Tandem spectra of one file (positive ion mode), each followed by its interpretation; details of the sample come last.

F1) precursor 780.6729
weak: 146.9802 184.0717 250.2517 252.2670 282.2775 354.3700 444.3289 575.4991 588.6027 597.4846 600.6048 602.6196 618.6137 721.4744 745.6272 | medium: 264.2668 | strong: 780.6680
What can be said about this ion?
Ion C47H90NO7+, likely [M+H-H2O]+ of C47H91NO8; structure open. Eluted at 8.2 min.
Peak assignments: 184.0717 C9H12O4+•; 250.2517 C17H32N+; 252.2670 C17H34N+; 264.2668 C18H34N+; 282.2775 C18H36NO+; 354.3700 C23H48NO+; 444.3289 C24H46NO6+; 575.4991 C37H67O4+; 588.6027 C40H78NO+ (C7H12O6 lost); 600.6048 C41H78NO+ (C6H12O6 lost); 602.6196 C41H80NO+ (C6H10O6 lost); 618.6137 C41H80NO2+ (C6H10O5 lost); 745.6272 C47H85O6+ (H2O + NH3 lost); 780.6680 C47H90NO7+ (precursor)

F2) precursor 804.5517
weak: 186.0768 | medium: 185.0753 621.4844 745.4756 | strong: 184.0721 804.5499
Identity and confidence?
Lipid PC 38:7 (C46H78NO8P, [M+H]+); chains and positions are not fixed. Eluted at 8.3 min.
Peak assignments: 184.0721 C5H15NO4P+; 745.4756 C43H70O8P+ (C3H9N lost); 804.5499 C46H79NO8P+ (precursor)

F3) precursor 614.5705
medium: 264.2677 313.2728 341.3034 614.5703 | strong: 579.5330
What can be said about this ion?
[M+NH4]+ of C37H72O5. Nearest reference: DG 16:0_18:0; the fit is partial. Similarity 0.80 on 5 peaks. Eluted at 8.4 min.
Peak assignments: 313.2728 C19H37O3+; 341.3034 C21H41O3+; 579.5330 C37H71O4+ (H2O + NH3 lost); 614.5703 C37H76NO5+ (precursor)

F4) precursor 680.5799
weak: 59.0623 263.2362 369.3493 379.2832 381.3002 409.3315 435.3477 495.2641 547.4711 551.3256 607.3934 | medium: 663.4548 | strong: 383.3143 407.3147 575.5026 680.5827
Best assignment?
Level 3: TG 38:2 | C41H74O6 | [M+NH4]+. Sum composition; the individual chains are not resolved. Eluted at 8.5 min.
Peak assignments: 263.2362 C18H31O+; 369.3493 C27H45+; 379.2832 C23H39O4+; 381.3002 C23H41O4+; 383.3143 C23H43O4+; 407.3147 C25H43O4+; 409.3315 C25H45O4+; 435.3477 C27H47O4+; 547.4711 C35H63O4+ (C6H15NO2 lost); 575.5026 C37H67O4+ (C4H11NO2 lost); 680.5827 C41H78NO6+ (precursor)

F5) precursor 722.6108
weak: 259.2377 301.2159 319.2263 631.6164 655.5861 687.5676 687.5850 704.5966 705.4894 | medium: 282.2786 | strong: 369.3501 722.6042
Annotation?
Ion formula C47H80NO4+; adduct and structure open. Eluted at 8.5 min.
Peak assignments: 282.2786 C18H36NO+; 301.2159 C20H29O2+; 319.2263 C20H31O3+; 369.3501 C27H45+; 631.6164 C46H79+ (CHNO4 lost); 687.5676 C47H75O3+ (H2O + NH3 lost); 704.5966 C47H78NO3+ (H2O lost); 722.6042 C47H80NO4+ (precursor)

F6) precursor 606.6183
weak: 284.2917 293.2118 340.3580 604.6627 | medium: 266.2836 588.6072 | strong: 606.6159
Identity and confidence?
Ion formula C40H80NO2+; adduct and structure open. Class: Sphingolipids. Eluted at 8.6 min.
Peak assignments: 266.2836 C18H36N+; 340.3580 C22H46NO+; 588.6072 C40H78NO+ (H2O lost); 606.6159 C40H80NO2+ (precursor)

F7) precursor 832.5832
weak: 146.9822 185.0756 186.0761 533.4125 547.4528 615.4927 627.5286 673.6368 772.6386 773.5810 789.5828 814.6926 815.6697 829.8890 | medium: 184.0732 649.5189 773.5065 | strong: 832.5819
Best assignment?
Ion C48H83NO8P+, likely [M+H]+ of C48H82NO8P; structure open. Eluted at 8.6 min.
Peak assignments: 184.0732 C5H15NO4P+; 533.4125 C33H58O3P+; 773.5065 C45H74O8P+ (C3H9N lost); 773.5810 C47H82O6P+ (CHNO2 lost); 789.5828 C47H82O7P+ (HNCO lost); 832.5819 C48H83NO8P+ (precursor)

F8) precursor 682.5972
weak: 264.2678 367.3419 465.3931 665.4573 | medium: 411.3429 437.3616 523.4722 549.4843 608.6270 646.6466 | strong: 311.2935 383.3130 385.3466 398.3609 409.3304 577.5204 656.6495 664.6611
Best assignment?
Ion formula C41H80NO6+; adduct and structure open. Class: Glycerolipids. Eluted at 8.9 min.
Peak assignments: 264.2678 C18H34N+; 311.2935 C20H39O2+; 383.3130 C23H43O4+; 398.3609 C24H48NO3+; 409.3304 C25H45O4+; 411.3429 C25H47O4+; 437.3616 C27H49O4+; 465.3931 C29H53O4+; 523.4722 C33H63O4+ (C8H17NO2 lost); 549.4843 C35H65O4+ (C6H15NO2 lost)

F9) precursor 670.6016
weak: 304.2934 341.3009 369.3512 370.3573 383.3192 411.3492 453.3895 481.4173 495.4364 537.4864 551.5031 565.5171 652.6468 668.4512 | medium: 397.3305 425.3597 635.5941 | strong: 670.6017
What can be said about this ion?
[M+NH4]+ of TG 37:0, C40H76O6 (rule-based lipid annotation). Only the total of carbons and double bonds is known. Eluted at 8.9 min.
Peak assignments: 397.3305 C24H45O4+; 411.3492 C25H47O4+; 425.3597 C26H49O4+; 453.3895 C28H53O4+; 495.4364 C31H59O4+ (C9H21NO2 lost); 537.4864 C34H65O4+ (C6H15NO2 lost); 551.5031 C35H67O4+ (C5H13NO2 lost); 565.5171 C36H69O4+ (C4H11NO2 lost); 670.6017 C40H80NO6+ (precursor)

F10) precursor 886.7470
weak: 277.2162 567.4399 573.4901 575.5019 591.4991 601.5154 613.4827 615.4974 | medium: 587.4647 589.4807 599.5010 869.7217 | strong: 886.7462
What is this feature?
Best ion formula, uncertain: C55H100NO7+. Eluted at 9.1 min.
Peak assignments: 277.2162 C18H29O2+; 573.4901 C37H65O4+; 575.5019 C37H67O4+; 587.4647 C37H63O5+; 589.4807 C37H65O5+; 591.4991 C37H67O5+; 599.5010 C39H67O4+; 601.5154 C39H69O4+; 613.4827 C39H65O5+; 615.4974 C39H67O5+; 869.7217 C55H97O7+ (NH3 lost); 886.7462 C55H100NO7+ (precursor)

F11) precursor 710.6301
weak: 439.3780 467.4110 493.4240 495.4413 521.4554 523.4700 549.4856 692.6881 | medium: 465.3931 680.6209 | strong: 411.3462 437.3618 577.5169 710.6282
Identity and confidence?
Ion formula C43H84NO6+; adduct and structure open. Eluted at 9.2 min.
Peak assignments: 411.3462 C25H47O4+; 437.3618 C27H49O4+; 439.3780 C27H51O4+; 465.3931 C29H53O4+; 467.4110 C29H55O4+; 493.4240 C31H57O4+; 495.4413 C31H59O4+; 521.4554 C33H61O4+ (C10H23NO2 lost); 523.4700 C33H63O4+ (C10H21NO2 lost); 549.4856 C35H65O4+ (C8H19NO2 lost); 577.5169 C37H69O4+ (C6H15NO2 lost); 680.6209 C42H82NO5+ (CH2O lost); 710.6282 C43H84NO6+ (precursor)

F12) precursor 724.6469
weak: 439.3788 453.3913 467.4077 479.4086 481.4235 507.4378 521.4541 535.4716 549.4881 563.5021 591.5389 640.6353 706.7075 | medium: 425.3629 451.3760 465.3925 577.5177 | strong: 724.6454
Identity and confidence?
triacylglycerol; TG 41:1; C44H82O6; [M+NH4]+. Sum composition; the individual chains are not resolved. Eluted at 9.4 min.
Peak assignments: 425.3629 C26H49O4+; 439.3788 C27H51O4+; 451.3760 C28H51O4+; 453.3913 C28H53O4+; 465.3925 C29H53O4+; 467.4077 C29H55O4+; 479.4086 C30H55O4+; 481.4235 C30H57O4+; 507.4378 C32H59O4+; 521.4541 C33H61O4+; 535.4716 C34H63O4+ (C10H23NO2 lost); 549.4881 C35H65O4+ (C9H21NO2 lost); 563.5021 C36H67O4+ (C8H19NO2 lost); 577.5177 C37H69O4+ (C7H17NO2 lost); 591.5389 C41H69NO+•; 724.6454 C44H86NO6+ (precursor)

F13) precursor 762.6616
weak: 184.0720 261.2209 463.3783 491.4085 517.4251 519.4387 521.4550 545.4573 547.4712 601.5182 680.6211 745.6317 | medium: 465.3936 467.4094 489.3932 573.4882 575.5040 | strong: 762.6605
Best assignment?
Ion formula C47H88NO6+; adduct and structure open. Class: Glycerolipids. Eluted at 9.4 min.
Peak assignments: 184.0720 C9H12O4+•; 261.2209 C18H29O+; 463.3783 C29H51O4+; 465.3936 C29H53O4+; 467.4094 C29H55O4+; 489.3932 C31H53O4+; 491.4085 C31H55O4+; 517.4251 C33H57O4+; 519.4387 C33H59O4+; 521.4550 C33H61O4+; 545.4573 C35H61O4+; 547.4712 C35H63O4+; 573.4882 C37H65O4+ (C10H23NO2 lost); 575.5040 C37H67O4+ (C10H21NO2 lost); 601.5182 C39H69O4+ (C8H19NO2 lost); 680.6211 C42H82NO5+ (C5H6O lost); 745.6317 C47H85O6+ (NH3 lost); 762.6605 C47H88NO6+ (precursor)

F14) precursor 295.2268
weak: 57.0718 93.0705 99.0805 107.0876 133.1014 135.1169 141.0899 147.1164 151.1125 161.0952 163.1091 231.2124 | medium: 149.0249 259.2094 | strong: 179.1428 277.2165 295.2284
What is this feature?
Ion C18H31O3+, likely [M+H]+ of C18H30O3; structure open. Eluted at 9.5 min.
Peak assignments: 93.0705 C7H9+; 99.0805 C6H11O+ (C12H20O2 lost); 133.1014 C10H13+ (C8H18O3 lost); 135.1169 C10H15+ (C8H16O3 lost); 141.0899 C8H13O2+ (C10H18O lost); 147.1164 C11H15+ (C7H16O3 lost); 151.1125 C10H15O+ (C8H16O2 lost); 161.0952 C11H13O+ (C7H18O2 lost); 179.1428 C12H19O+ (C6H12O2 lost); 277.2165 C18H29O2+ (H2O lost); 295.2284 C18H31O3+ (precursor)

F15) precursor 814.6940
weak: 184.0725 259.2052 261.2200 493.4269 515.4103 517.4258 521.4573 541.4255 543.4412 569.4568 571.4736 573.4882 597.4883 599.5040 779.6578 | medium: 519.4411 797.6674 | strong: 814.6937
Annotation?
Level 4: C51H92NO6+. Eluted at 9.5 min.
Peak assignments: 184.0725 C9H12O4+•; 259.2052 C18H27O+; 261.2200 C18H29O+; 515.4103 C33H55O4+; 517.4258 C33H57O4+; 519.4411 C33H59O4+; 521.4573 C33H61O4+; 541.4255 C35H57O4+; 543.4412 C35H59O4+; 569.4568 C37H61O4+; 571.4736 C37H63O4+; 573.4882 C37H65O4+; 597.4883 C39H65O4+; 599.5040 C39H67O4+; 779.6578 C51H87O5+ (H2O + NH3 lost); 797.6674 C51H89O6+ (NH3 lost); 814.6937 C51H92NO6+ (precursor)

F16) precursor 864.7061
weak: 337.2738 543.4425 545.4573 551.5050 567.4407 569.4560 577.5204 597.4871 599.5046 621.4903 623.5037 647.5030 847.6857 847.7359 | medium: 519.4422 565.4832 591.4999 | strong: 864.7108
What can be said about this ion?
Ion formula C55H94NO6+; adduct and structure open. Class: Glycerolipids. Eluted at 9.5 min.
Peak assignments: 337.2738 C21H37O3+; 545.4573 C35H61O4+; 565.4832 C35H65O5+; 567.4407 C37H59O4+; 569.4560 C37H61O4+; 597.4871 C39H65O4+; 621.4903 C41H65O4+; 623.5037 C41H67O4+; 647.5030 C43H67O4+; 847.6857 C55H91O6+ (NH3 lost); 864.7108 C55H94NO6+ (precursor)

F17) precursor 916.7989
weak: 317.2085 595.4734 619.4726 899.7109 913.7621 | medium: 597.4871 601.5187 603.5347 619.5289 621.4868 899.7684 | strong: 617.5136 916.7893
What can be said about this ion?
Ion C57H106NO7+, likely [M+NH4]+ of C57H102O7; structure open. Eluted at 9.6 min.
Peak assignments: 317.2085 C20H29O3+; 601.5187 C39H69O4+; 603.5347 C39H71O4+; 617.5136 C39H69O5+; 619.5289 C39H71O5+; 899.7684 C57H103O7+ (NH3 lost); 916.7893 C57H106NO7+ (precursor)

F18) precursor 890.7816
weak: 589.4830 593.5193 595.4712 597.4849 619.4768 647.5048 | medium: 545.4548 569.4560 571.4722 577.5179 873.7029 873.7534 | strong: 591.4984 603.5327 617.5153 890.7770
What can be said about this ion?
Ion C55H104NO7+, likely [M+NH4]+ of C55H100O7; structure open. Class: Glycerolipids. Eluted at 9.6 min.
Peak assignments: 545.4548 C35H61O4+; 577.5179 C37H69O4+; 589.4830 C37H65O5+; 591.4984 C37H67O5+; 603.5327 C39H71O4+; 617.5153 C39H69O5+; 873.7534 C55H101O7+ (NH3 lost); 890.7770 C55H104NO7+ (precursor)

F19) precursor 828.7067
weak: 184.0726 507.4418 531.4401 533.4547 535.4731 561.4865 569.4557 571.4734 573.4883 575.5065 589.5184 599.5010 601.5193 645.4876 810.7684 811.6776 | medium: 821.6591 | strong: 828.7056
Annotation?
[M+NH4]+ of TG 49:5, C52H90O6 (rule-based lipid annotation). Only the total of carbons and double bonds is known. Eluted at 9.7 min.
Peak assignments: 507.4418 C32H59O4+; 531.4401 C34H59O4+; 533.4547 C34H61O4+; 535.4731 C34H63O4+; 561.4865 C36H65O4+; 569.4557 C37H61O4+; 571.4734 C37H63O4+; 573.4883 C37H65O4+; 575.5065 C37H67O4+; 589.5184 C38H69O4+; 599.5010 C39H67O4+; 601.5193 C39H69O4+; 811.6776 C52H91O6+ (NH3 lost); 828.7056 C52H94NO6+ (precursor)

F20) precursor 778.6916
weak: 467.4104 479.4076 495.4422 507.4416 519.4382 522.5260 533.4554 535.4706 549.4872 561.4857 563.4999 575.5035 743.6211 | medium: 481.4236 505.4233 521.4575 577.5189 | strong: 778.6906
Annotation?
Ion formula C48H92NO6+; adduct and structure open. Eluted at 9.7 min.
Peak assignments: 467.4104 C29H55O4+; 479.4076 C30H55O4+; 481.4236 C30H57O4+; 495.4422 C31H59O4+; 505.4233 C32H57O4+; 507.4416 C32H59O4+; 519.4382 C33H59O4+; 521.4575 C33H61O4+; 522.5260 C34H68NO2+; 533.4554 C34H61O4+; 535.4706 C34H63O4+; 549.4872 C35H65O4+; 561.4857 C36H65O4+; 563.4999 C36H67O4+; 575.5035 C37H67O4+; 577.5189 C37H69O4+; 778.6906 C48H92NO6+ (precursor)

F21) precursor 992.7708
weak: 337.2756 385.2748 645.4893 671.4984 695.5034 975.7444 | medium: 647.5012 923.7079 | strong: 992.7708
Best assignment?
triacylglycerol; TG 62:14; C65H98O6; [M+NH4]+. Eluted at 9.8 min.
Peak assignments: 385.2748 C25H37O3+; 647.5012 C43H67O4+; 671.4984 C45H67O4+; 695.5034 C47H67O4+; 923.7079 C61H95O6+ (C4H7N lost); 975.7444 C65H99O6+ (NH3 lost); 992.7708 C65H102NO6+ (precursor)

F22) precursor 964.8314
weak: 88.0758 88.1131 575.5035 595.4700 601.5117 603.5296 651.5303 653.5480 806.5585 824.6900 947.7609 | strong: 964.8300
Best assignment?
Ion formula C62H110NO6+; adduct and structure open. Eluted at 9.9 min.
Peak assignments: 575.5035 C37H67O4+; 595.4700 C39H63O4+; 603.5296 C39H71O4+; 651.5303 C43H71O4+; 653.5480 C43H73O4+; 964.8300 C62H110NO6+ (precursor)

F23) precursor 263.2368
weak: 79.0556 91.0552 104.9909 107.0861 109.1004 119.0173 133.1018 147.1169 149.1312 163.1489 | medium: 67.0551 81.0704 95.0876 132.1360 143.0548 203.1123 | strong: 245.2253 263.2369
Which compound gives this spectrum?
Ion formula C18H31O+; adduct and structure open. Eluted at 9.9 min.
Peak assignments: 67.0551 C5H7+ (C13H24O lost); 81.0704 C6H9+ (C12H22O lost); 91.0552 C7H7+ (C11H24O lost); 107.0861 C8H11+ (C10H20O lost); 109.1004 C8H13+ (C10H18O lost); 133.1018 C10H13+ (C8H18O lost); 147.1169 C11H15+ (C7H16O lost); 149.1312 C11H17+ (C7H14O lost); 163.1489 C12H19+ (C6H12O lost); 245.2253 C18H29+ (H2O lost); 263.2369 C18H31O+ (precursor)

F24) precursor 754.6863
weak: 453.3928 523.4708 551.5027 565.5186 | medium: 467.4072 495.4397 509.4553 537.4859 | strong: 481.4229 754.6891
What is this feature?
Best ion formula, uncertain: C46H92NO6+. Eluted at 9.9 min.
Peak assignments: 453.3928 C28H53O4+; 467.4072 C29H55O4+; 481.4229 C30H57O4+; 495.4397 C31H59O4+; 509.4553 C32H61O4+; 523.4708 C33H63O4+; 537.4859 C34H65O4+; 551.5027 C35H67O4+; 565.5186 C36H69O4+ (C10H23NO2 lost); 754.6891 C46H92NO6+ (precursor)

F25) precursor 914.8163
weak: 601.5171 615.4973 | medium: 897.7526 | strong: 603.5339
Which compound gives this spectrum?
Ion C58H108NO6+, likely [M+NH4]+ of C58H104O6; structure open. Eluted at 10.0 min.
Peak assignments: 601.5171 C39H69O4+; 603.5339 C39H71O4+; 615.4973 C39H67O5+

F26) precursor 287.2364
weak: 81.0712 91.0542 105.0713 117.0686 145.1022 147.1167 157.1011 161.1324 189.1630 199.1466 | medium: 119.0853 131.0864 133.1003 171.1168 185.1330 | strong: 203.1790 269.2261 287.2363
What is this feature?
Ion formula C20H31O+; adduct and structure open. Possibly formed in the source. Eluted at 10.2 min.
Peak assignments: 91.0542 C7H7+ (C13H24O lost); 117.0686 C9H9+ (C11H22O lost); 119.0853 C9H11+ (C11H20O lost); 131.0864 C10H11+ (C10H20O lost); 133.1003 C10H13+ (C10H18O lost); 147.1167 C11H15+ (C9H16O lost); 157.1011 C12H13+ (C8H18O lost); 161.1324 C12H17+ (C8H14O lost); 171.1168 C13H15+ (C7H16O lost); 185.1330 C14H17+ (C6H14O lost); 189.1630 C14H21+ (C6H10O lost); 199.1466 C15H19+ (C5H12O lost); 203.1790 C15H23+ (C5H8O lost); 269.2261 C20H29+ (H2O lost); 287.2363 C20H31O+ (precursor)

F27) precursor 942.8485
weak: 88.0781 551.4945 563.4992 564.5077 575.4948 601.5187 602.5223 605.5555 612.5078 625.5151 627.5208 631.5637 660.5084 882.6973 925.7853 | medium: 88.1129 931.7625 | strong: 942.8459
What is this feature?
Ion formula C60H112NO6+; adduct and structure open. Eluted at 10.3 min.
Peak assignments: 563.4992 C36H67O4+; 601.5187 C39H69O4+; 631.5637 C41H75O4+; 942.8459 C60H112NO6+ (precursor)

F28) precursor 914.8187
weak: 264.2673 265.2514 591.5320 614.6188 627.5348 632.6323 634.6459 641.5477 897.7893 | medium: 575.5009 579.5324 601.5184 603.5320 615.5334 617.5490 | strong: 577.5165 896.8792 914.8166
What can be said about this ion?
triacylglycerol; TG 55:4; C58H104O6; [M+NH4]+. Sum composition; the individual chains are not resolved. Eluted at 10.6 min.
Peak assignments: 264.2673 C18H34N+; 265.2514 C18H33O+; 575.5009 C37H67O4+; 577.5165 C37H69O4+; 579.5324 C37H71O4+; 591.5320 C38H71O4+; 601.5184 C39H69O4+; 603.5320 C39H71O4+; 614.6188 C42H80NO+; 615.5334 C40H71O4+; 617.5490 C40H73O4+; 627.5348 C41H71O4+; 632.6323 C42H82NO2+; 634.6459 C42H84NO2+; 641.5477 C42H73O4+; 897.7893 C58H105O6+ (NH3 lost); 914.8166 C58H108NO6+ (precursor)

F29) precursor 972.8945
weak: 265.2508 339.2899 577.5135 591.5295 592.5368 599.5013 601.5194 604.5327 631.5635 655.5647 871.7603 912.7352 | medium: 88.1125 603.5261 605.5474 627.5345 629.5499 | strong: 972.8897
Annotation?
Ion formula C62H118NO6+; adduct and structure open. Eluted at 10.7 min.
Peak assignments: 265.2508 C18H33O+; 339.2899 C21H39O3+; 577.5135 C37H69O4+; 591.5295 C38H71O4+; 601.5194 C39H69O4+; 604.5327 C38H70NO4+; 605.5474 C39H73O4+; 629.5499 C41H73O4+; 631.5635 C41H75O4+; 972.8897 C62H118NO6+ (precursor)

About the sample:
Preparation in this study: Serum lipid extraction.
Study design: Serum lipidomics of patients with secondary progressive multiple sclerosis (SPMS) compared with benign multiple sclerosis (BMS). The aim is to find lipid biomarkers that distinguish SPMS from BMS. Pooled plasma, lipid standards and experiment pool runs serve as controls.
Run type: pooled QC
Method: LC-QTOF positive mode
Study: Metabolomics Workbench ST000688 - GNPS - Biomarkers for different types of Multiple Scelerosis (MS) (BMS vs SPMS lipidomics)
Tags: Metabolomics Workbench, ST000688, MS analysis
